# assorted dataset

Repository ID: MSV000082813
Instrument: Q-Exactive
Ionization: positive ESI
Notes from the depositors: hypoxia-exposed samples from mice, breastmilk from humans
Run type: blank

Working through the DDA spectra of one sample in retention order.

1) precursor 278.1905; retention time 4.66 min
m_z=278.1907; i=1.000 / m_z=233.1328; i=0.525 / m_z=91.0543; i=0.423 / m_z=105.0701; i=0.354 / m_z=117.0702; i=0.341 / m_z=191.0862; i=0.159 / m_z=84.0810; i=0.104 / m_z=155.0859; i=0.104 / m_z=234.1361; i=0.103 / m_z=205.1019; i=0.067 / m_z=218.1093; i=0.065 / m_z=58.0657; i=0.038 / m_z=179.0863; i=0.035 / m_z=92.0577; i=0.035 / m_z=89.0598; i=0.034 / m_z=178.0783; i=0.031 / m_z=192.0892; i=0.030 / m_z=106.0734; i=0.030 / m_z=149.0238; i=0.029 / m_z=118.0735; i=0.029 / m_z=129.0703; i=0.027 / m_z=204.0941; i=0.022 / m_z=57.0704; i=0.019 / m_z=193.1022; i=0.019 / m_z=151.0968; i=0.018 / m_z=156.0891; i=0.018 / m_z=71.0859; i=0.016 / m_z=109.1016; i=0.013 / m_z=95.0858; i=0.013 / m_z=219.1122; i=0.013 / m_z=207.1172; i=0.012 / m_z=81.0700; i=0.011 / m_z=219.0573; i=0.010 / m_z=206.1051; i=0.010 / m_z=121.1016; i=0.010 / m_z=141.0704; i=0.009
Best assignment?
The ion is C20H24N+.
Fragment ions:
  m/z 278.1907 C20H24N+ precursor
  m/z 233.1328 C18H17+
  m/z 218.1093 C17H14+•
  m/z 205.1019 C16H13+
  m/z 191.0862 C15H11+
  m/z 179.0863 C14H11+
  m/z 155.0859 C12H11+
  m/z 129.0703 C10H9+
  m/z 117.0702 C9H9+
  m/z 105.0701 C8H9+
  m/z 91.0543 C7H7+
  m/z 84.0810 C5H10N+
  m/z 58.0657 C3H8N+

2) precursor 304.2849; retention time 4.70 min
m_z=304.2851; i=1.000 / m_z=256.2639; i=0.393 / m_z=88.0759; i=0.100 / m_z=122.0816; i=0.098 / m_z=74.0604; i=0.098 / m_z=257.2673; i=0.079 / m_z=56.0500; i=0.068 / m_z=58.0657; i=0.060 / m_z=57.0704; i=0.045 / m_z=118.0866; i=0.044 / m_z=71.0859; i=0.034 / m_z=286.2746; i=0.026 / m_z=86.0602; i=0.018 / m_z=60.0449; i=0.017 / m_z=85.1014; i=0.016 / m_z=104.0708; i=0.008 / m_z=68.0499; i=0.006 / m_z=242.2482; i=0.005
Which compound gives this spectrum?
The ion is C17H38NO3+. Likely class: Organonitrogen compounds.
Fragment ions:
  m/z 304.2851 C17H38NO3+ precursor
  m/z 286.2746 C17H36NO2+
  m/z 256.2639 C16H34NO+
  m/z 122.0816 C4H12NO3+
  m/z 118.0866 C5H12NO2+
  m/z 88.0759 C4H10NO+
  m/z 86.0602 C4H8NO+
  m/z 85.1014 C6H13+
  m/z 74.0604 C3H8NO+
  m/z 71.0859 C5H11+
  m/z 60.0449 C2H6NO+
  m/z 58.0657 C3H8N+
  m/z 57.0704 C4H9+
  m/z 56.0500 C3H6N+

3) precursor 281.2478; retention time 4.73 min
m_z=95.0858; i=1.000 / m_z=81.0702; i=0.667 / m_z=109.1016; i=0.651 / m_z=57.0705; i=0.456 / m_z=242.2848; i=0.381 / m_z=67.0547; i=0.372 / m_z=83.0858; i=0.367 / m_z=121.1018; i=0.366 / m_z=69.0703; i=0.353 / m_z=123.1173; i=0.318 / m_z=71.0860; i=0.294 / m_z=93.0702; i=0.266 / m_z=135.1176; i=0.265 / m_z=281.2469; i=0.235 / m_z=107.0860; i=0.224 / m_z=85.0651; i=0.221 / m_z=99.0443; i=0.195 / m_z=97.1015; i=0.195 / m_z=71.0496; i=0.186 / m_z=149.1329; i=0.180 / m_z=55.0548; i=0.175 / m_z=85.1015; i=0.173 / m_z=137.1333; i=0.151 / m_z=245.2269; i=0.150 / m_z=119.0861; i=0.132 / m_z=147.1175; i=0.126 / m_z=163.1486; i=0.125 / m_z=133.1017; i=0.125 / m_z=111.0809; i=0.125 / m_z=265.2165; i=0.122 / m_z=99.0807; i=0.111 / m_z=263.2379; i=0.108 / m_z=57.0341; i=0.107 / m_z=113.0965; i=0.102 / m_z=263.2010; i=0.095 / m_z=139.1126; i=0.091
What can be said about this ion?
The ion is C18H33O2+.
Fragment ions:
  m/z 281.2469 C18H33O2+ precursor
  m/z 265.2165 C17H29O2+
  m/z 263.2379 C18H31O+
  m/z 245.2269 C18H29+
  m/z 163.1486 C12H19+
  m/z 149.1329 C11H17+
  m/z 147.1175 C11H15+
  m/z 139.1126 C9H15O+
  m/z 137.1333 C10H17+
  m/z 135.1176 C10H15+
  m/z 133.1017 C10H13+
  m/z 123.1173 C9H15+
  m/z 121.1018 C9H13+
  m/z 119.0861 C9H11+
  m/z 113.0965 C7H13O+
  m/z 111.0809 C7H11O+
  m/z 109.1016 C8H13+
  m/z 107.0860 C8H11+
  m/z 99.0807 C6H11O+
  m/z 99.0443 C5H7O2+
  m/z 97.1015 C7H13+
  m/z 95.0858 C7H11+
  m/z 93.0702 C7H9+
  m/z 85.1015 C6H13+
  m/z 85.0651 C5H9O+
  m/z 83.0858 C6H11+
  m/z 81.0702 C6H9+
  m/z 71.0860 C5H11+
  m/z 71.0496 C4H7O+
  m/z 69.0703 C5H9+
  m/z 67.0547 C5H7+
  m/z 57.0705 C4H9+
  m/z 57.0341 C3H5O+
  m/z 55.0548 C4H7+

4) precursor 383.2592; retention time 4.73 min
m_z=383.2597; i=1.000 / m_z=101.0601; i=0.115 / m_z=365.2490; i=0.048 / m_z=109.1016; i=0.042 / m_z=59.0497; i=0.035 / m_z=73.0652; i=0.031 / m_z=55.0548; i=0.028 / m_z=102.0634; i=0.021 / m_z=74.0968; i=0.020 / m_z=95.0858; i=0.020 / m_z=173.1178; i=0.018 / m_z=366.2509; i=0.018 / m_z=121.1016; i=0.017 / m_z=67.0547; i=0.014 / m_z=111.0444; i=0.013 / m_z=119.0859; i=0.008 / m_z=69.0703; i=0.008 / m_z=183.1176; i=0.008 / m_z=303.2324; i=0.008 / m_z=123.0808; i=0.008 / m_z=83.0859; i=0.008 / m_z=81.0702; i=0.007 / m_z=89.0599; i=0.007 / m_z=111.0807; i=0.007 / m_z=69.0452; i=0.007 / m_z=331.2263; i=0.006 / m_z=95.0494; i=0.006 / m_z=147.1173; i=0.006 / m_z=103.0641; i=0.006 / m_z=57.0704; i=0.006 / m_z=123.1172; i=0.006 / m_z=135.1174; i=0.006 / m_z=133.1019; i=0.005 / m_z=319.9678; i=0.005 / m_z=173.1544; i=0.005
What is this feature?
The ion is C25H35O3+.
Fragment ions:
  m/z 383.2597 C25H35O3+ precursor
  m/z 365.2490 C25H33O2+
  m/z 331.2263 C21H31O3+
  m/z 303.2324 C20H31O2+
  m/z 183.1176 C14H15+
  m/z 173.1544 C10H21O2+
  m/z 173.1178 C9H17O3+
  m/z 147.1173 C11H15+
  m/z 135.1174 C10H15+
  m/z 133.1019 C10H13+
  m/z 123.1172 C9H15+
  m/z 123.0808 C8H11O+
  m/z 121.1016 C9H13+
  m/z 119.0859 C9H11+
  m/z 111.0807 C7H11O+
  m/z 111.0444 C6H7O2+
  m/z 109.1016 C8H13+
  m/z 101.0601 C5H9O2+
  m/z 95.0858 C7H11+
  m/z 95.0494 C6H7O+
  m/z 83.0859 C6H11+
  m/z 81.0702 C6H9+
  m/z 73.0652 C4H9O+
  m/z 69.0703 C5H9+
  m/z 67.0547 C5H7+
  m/z 59.0497 C3H7O+
  m/z 57.0704 C4H9+
  m/z 55.0548 C4H7+

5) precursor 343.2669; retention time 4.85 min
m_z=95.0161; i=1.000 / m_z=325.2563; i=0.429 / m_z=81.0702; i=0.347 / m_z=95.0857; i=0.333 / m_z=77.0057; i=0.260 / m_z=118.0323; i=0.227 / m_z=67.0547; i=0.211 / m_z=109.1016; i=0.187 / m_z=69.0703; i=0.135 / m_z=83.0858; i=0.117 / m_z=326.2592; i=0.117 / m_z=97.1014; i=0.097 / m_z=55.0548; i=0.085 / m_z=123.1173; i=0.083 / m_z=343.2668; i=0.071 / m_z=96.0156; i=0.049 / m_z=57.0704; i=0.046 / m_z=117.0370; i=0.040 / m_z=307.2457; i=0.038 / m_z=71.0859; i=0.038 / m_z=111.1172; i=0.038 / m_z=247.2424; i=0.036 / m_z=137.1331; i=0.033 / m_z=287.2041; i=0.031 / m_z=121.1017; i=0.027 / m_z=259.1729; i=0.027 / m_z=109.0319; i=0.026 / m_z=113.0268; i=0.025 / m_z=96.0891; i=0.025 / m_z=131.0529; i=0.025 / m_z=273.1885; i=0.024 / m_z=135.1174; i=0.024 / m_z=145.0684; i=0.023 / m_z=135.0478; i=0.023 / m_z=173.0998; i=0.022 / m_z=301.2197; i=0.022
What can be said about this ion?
Ion formula probably C20H39O2S+.
Fragment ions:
  m/z 343.2668 C20H39O2S+ precursor
  m/z 325.2563 C20H37OS+
  m/z 123.1173 C9H15+
  m/z 117.0370 C5H9OS+
  m/z 109.1016 C8H13+
  m/z 97.1014 C7H13+
  m/z 95.0857 C7H11+
  m/z 95.0161 C2H7O2S+
  m/z 83.0858 C6H11+
  m/z 81.0702 C6H9+
  m/z 77.0057 C2H5OS+
  m/z 69.0703 C5H9+
  m/z 67.0547 C5H7+
  m/z 57.0704 C4H9+
  m/z 55.0548 C4H7+

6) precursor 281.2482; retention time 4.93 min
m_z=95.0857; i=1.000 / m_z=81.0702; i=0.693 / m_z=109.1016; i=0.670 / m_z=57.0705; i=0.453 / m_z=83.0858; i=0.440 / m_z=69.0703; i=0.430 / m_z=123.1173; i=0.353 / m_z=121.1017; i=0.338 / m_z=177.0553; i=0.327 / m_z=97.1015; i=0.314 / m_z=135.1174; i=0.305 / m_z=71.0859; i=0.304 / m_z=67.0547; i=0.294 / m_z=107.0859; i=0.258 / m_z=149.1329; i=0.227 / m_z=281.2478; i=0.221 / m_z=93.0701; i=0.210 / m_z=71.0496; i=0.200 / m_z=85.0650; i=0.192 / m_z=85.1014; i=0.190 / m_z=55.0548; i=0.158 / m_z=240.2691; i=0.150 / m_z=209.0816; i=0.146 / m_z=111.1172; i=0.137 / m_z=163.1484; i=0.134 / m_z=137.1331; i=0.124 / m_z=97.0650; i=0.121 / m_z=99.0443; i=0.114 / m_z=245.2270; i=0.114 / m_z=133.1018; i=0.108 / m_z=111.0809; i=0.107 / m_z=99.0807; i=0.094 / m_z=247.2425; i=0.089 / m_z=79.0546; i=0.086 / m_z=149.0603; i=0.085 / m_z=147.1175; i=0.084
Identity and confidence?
The ion is C18H33O2+.
Fragment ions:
  m/z 281.2478 C18H33O2+ precursor
  m/z 245.2270 C18H29+
  m/z 163.1484 C12H19+
  m/z 149.1329 C11H17+
  m/z 147.1175 C11H15+
  m/z 137.1331 C10H17+
  m/z 135.1174 C10H15+
  m/z 133.1018 C10H13+
  m/z 123.1173 C9H15+
  m/z 121.1017 C9H13+
  m/z 111.1172 C8H15+
  m/z 111.0809 C7H11O+
  m/z 109.1016 C8H13+
  m/z 107.0859 C8H11+
  m/z 99.0807 C6H11O+
  m/z 99.0443 C5H7O2+
  m/z 97.1015 C7H13+
  m/z 97.0650 C6H9O+
  m/z 95.0857 C7H11+
  m/z 93.0701 C7H9+
  m/z 85.1014 C6H13+
  m/z 85.0650 C5H9O+
  m/z 83.0858 C6H11+
  m/z 81.0702 C6H9+
  m/z 79.0546 C6H7+
  m/z 71.0859 C5H11+
  m/z 71.0496 C4H7O+
  m/z 69.0703 C5H9+
  m/z 67.0547 C5H7+
  m/z 57.0705 C4H9+
  m/z 55.0548 C4H7+

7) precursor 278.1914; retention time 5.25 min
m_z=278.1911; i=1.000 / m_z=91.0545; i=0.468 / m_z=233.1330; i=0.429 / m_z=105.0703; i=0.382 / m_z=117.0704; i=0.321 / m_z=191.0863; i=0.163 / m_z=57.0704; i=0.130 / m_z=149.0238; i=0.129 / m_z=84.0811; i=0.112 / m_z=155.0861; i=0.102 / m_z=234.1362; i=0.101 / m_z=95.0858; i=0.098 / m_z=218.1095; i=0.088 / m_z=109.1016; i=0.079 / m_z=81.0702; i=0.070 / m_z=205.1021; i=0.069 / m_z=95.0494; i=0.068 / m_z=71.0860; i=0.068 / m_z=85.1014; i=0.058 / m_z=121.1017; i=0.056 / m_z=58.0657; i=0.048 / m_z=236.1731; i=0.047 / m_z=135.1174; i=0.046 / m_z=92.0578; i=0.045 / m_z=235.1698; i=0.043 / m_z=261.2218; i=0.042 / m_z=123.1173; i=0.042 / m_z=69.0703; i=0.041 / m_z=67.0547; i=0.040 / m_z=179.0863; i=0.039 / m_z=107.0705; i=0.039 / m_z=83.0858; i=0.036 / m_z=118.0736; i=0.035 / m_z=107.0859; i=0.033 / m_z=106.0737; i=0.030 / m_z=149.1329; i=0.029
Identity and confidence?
[M+H]+ of C20H23N. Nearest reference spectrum Amitriptyline, CN(C)CCC=C1c2ccccc2CCc2ccccc21; the fit is partial, so an isomer is as likely.
Fragment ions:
  m/z 278.1911 C20H24N+ precursor
  m/z 233.1330 C18H17+
  m/z 218.1095 C17H14+•
  m/z 205.1021 C16H13+
  m/z 191.0863 C15H11+
  m/z 179.0863 C14H11+
  m/z 155.0861 C12H11+
  m/z 117.0704 C9H9+
  m/z 105.0703 C8H9+
  m/z 91.0545 C7H7+
  m/z 84.0811 C5H10N+
  m/z 58.0657 C3H8N+

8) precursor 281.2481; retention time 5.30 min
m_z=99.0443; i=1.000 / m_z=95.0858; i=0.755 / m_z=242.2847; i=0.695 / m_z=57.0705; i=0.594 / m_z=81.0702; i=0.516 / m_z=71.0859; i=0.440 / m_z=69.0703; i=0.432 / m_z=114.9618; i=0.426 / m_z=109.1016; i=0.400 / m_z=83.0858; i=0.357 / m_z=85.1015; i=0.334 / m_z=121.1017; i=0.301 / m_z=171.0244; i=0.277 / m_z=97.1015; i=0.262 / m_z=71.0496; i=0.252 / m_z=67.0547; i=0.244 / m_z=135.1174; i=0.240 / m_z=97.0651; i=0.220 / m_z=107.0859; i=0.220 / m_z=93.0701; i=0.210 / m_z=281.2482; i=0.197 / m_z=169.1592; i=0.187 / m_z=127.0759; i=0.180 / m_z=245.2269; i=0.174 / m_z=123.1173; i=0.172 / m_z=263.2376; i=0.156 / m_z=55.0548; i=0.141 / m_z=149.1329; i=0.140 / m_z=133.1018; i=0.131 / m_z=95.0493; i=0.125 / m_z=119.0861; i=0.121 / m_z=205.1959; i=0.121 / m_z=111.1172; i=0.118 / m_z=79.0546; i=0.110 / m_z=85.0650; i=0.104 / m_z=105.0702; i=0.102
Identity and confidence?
The ion is C18H33O2+.
Fragment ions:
  m/z 281.2482 C18H33O2+ precursor
  m/z 263.2376 C18H31O+
  m/z 245.2269 C18H29+
  m/z 205.1959 C15H25+
  m/z 169.1592 C11H21O+
  m/z 149.1329 C11H17+
  m/z 135.1174 C10H15+
  m/z 133.1018 C10H13+
  m/z 127.0759 C7H11O2+
  m/z 123.1173 C9H15+
  m/z 121.1017 C9H13+
  m/z 119.0861 C9H11+
  m/z 111.1172 C8H15+
  m/z 109.1016 C8H13+
  m/z 107.0859 C8H11+
  m/z 105.0702 C8H9+
  m/z 99.0443 C5H7O2+
  m/z 97.1015 C7H13+
  m/z 97.0651 C6H9O+
  m/z 95.0858 C7H11+
  m/z 95.0493 C6H7O+
  m/z 93.0701 C7H9+
  m/z 85.1015 C6H13+
  m/z 85.0650 C5H9O+
  m/z 83.0858 C6H11+
  m/z 81.0702 C6H9+
  m/z 79.0546 C6H7+
  m/z 71.0859 C5H11+
  m/z 71.0496 C4H7O+
  m/z 69.0703 C5H9+
  m/z 67.0547 C5H7+
  m/z 57.0705 C4H9+
  m/z 55.0548 C4H7+
